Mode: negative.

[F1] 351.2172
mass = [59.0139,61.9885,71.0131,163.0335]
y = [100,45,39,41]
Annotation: Composition C20H31O5-; not identified further. (p = 0.98). It comes off at 1.1 min. Energy setting: 30.
Peak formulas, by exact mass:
  71.0131 C3H3O2-
  59.0139 C2H3O2-

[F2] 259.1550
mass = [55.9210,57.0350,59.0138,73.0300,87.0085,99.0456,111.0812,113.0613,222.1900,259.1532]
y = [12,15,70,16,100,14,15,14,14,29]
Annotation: Composition C13H23O5-; not identified further. (p = 1.00). It comes off at 1.1 min. Energy setting: 30.
Peak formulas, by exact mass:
  259.1532 precursor
  113.0613 C6H9O2-
  111.0812 C7H11O-
  99.0456 C5H7O2-
  87.0085 C3H3O3-
  73.0300 C3H5O2-
  59.0138 C2H3O2-
  57.0350 C3H5O-

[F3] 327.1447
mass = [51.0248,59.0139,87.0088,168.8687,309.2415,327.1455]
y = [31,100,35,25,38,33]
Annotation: Composition C16H23O7-; not identified further. (p = 0.91). It comes off at 1.1 min. Energy setting: 30.
Peak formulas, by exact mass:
  327.1455 precursor
  87.0088 C3H3O3-
  59.0139 C2H3O2-
  51.0248 C4H3-

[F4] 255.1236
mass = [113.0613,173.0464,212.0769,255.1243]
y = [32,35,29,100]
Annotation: Composition C13H19O5-; not identified further. (p = 0.92). It comes off at 1.2 min. Energy setting: 30.
Peak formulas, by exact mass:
  255.1243 precursor
  173.0464 C7H9O5- (C6H10 lost)
  113.0613 C6H9O2-

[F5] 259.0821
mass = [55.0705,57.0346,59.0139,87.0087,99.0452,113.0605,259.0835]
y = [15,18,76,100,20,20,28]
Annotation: Composition C11H15O7-; not identified further. (p = 0.99). It comes off at 1.1 min. Energy setting: 30.
Peak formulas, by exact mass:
  259.0835 precursor
  113.0605 C6H9O2-
  99.0452 C5H7O2-
  87.0087 C3H3O3-
  59.0139 C2H3O2-
  57.0346 C3H5O-

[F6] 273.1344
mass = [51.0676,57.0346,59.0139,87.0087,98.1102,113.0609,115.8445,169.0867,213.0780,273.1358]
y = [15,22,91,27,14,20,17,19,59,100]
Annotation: Composition C13H21O6-; not identified further. (p = 1.00). It comes off at 1.2 min. Energy setting: 30.
Peak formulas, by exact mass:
  273.1358 precursor
  169.0867 C9H13O3-
  113.0609 C6H9O2-
  87.0087 C3H3O3-
  59.0139 C2H3O2-
  57.0346 C3H5O-

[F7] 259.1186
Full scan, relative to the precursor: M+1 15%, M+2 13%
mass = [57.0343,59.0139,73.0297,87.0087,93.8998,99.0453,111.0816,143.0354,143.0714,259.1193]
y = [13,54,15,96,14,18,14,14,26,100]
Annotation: Composition C12H19O6-; not identified further. (p = 1.00). It comes off at 1.2 min. Energy setting: 30.
Peak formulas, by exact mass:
  259.1193 precursor
  143.0714 C7H11O3-
  143.0354 C6H7O4-
  111.0816 C7H11O-
  99.0453 C5H7O2-
  87.0087 C3H3O3-
  73.0297 C3H5O2-
  59.0139 C2H3O2-
  57.0343 C3H5O-

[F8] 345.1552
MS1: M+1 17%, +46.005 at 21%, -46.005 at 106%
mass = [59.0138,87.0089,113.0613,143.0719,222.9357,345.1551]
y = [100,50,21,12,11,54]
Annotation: Composition C16H25O8-; not identified further. (p = 0.97). It comes off at 1.1 min. Energy setting: 30.
Peak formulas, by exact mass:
  345.1551 precursor
  143.0719 C7H11O3-
  113.0613 C6H9O2-
  87.0089 C3H3O3-
  59.0138 C2H3O2-

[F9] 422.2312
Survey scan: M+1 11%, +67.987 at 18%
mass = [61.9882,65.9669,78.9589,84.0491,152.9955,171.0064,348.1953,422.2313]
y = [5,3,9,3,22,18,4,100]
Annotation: Ion formula probably C19H37NO7P-. (p = 0.62). It comes off at 1.1 min. Energy setting: 30.
Peak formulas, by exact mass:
  422.2313 precursor
  348.1953 C16H31NO5P- (C3H6O2 lost)
  171.0064 C3H8O6P-
  152.9955 C3H6O5P-
  78.9589 O3P-

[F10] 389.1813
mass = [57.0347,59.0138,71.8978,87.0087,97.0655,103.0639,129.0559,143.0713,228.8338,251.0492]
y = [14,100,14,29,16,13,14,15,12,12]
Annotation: Composition C18H29O9-; not identified further. (p = 0.98). It comes off at 1.2 min. Energy setting: 30.
Peak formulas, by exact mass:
  143.0713 C7H11O3-
  129.0559 C6H9O3-
  97.0655 C6H9O-
  87.0087 C3H3O3-
  59.0138 C2H3O2-
  57.0347 C3H5O-

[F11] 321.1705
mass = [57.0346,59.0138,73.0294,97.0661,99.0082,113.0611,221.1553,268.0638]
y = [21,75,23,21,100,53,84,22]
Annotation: Composition C18H25O5-; not identified further. (p = 0.92). It comes off at 1.2 min. Energy setting: 30.
Peak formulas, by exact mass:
  221.1553 C14H21O2-
  113.0611 C6H9O2-
  99.0082 C4H3O3-
  97.0661 C6H9O-
  73.0294 C3H5O2-
  59.0138 C2H3O2-
  57.0346 C3H5O-

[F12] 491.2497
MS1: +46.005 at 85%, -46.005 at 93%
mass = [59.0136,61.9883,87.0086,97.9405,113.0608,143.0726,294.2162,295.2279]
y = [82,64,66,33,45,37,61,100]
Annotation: Composition C23H39O11-; not identified further. This ion alone may not settle the call. (p = 0.91). It comes off at 1.1 min. Energy setting: 30.
Peak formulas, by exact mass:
  295.2279 C18H31O3-
  113.0608 C6H9O2-
  87.0086 C3H3O3-
  59.0136 C2H3O2-

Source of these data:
Organism: Caenorhabditis elegans
Instrument: Thermo Orbitrap ID-X Tribrid
Preparation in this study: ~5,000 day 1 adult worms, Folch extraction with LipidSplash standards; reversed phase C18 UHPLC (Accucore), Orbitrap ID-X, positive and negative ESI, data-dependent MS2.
Medium: NGM plates with OP50, 51 mM NaCl
Method: negative mode lipidomics, C18
Material: whole worms (day 1 adults)
Time: day 1 adult
Genotype: wild type
Project: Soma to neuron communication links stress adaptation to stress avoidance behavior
